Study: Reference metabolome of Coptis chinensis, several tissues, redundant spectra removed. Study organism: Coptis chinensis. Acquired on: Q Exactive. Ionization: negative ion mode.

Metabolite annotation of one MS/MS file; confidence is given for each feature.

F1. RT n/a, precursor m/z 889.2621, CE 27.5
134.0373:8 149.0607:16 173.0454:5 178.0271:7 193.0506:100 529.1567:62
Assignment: No confident match or formula.

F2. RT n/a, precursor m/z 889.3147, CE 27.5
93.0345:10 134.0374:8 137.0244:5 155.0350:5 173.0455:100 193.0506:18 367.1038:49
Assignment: Not annotated.

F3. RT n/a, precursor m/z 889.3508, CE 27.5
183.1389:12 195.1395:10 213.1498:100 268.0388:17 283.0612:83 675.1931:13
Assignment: Unknown.

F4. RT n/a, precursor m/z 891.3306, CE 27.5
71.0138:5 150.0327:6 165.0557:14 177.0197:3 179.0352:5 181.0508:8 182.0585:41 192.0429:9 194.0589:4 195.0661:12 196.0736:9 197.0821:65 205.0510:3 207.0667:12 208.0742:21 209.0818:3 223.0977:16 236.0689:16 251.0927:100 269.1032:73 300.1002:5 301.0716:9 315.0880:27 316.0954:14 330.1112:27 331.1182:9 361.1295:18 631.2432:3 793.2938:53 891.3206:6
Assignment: No annotation.

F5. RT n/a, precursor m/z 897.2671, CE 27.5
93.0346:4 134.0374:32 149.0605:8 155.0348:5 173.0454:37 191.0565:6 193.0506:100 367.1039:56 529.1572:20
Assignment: Unknown.

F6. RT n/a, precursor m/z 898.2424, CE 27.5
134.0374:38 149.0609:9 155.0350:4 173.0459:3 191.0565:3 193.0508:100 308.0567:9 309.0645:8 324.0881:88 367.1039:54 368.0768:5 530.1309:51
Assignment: Not annotated.

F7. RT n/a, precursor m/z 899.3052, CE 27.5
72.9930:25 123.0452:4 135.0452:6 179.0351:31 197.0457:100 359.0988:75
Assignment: No annotation.

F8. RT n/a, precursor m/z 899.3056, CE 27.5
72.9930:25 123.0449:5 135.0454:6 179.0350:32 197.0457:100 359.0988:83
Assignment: No confident match or formula.

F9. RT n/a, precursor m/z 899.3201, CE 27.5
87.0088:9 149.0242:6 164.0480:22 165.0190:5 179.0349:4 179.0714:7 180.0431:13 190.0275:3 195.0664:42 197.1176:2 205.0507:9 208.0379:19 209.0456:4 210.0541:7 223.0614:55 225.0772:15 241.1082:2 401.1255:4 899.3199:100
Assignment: No annotation.

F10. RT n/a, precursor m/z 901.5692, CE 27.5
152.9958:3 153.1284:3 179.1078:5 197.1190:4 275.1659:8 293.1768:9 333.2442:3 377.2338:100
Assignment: No annotation.

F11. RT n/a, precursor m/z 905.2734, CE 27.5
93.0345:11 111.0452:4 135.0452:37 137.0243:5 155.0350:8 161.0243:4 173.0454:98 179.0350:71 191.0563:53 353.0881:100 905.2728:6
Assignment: Not annotated.

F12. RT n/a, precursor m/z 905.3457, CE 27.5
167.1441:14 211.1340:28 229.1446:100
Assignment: No annotation.

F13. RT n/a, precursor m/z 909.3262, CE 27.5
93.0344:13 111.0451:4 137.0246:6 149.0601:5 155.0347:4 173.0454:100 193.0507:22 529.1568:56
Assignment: No confident match or formula.

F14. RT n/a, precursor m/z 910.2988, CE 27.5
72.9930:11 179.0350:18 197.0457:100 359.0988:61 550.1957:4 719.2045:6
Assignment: Unknown.

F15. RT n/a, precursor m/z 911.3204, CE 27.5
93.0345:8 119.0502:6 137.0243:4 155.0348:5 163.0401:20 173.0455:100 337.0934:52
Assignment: Unknown.

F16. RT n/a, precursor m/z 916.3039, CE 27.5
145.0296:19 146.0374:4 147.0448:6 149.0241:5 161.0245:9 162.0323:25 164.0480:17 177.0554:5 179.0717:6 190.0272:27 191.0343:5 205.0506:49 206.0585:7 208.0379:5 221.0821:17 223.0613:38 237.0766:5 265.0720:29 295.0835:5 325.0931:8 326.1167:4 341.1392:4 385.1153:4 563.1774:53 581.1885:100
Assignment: Unknown.

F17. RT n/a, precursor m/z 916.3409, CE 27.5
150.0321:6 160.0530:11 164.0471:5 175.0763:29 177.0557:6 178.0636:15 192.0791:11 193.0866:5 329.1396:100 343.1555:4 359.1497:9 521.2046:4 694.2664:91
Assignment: Unknown.

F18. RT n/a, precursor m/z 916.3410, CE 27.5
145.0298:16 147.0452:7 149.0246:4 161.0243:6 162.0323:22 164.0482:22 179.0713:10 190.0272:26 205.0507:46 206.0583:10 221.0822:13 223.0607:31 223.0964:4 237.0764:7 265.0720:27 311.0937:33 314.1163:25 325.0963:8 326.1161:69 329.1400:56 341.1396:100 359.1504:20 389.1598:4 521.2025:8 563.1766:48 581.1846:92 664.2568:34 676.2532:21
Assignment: Unassigned.
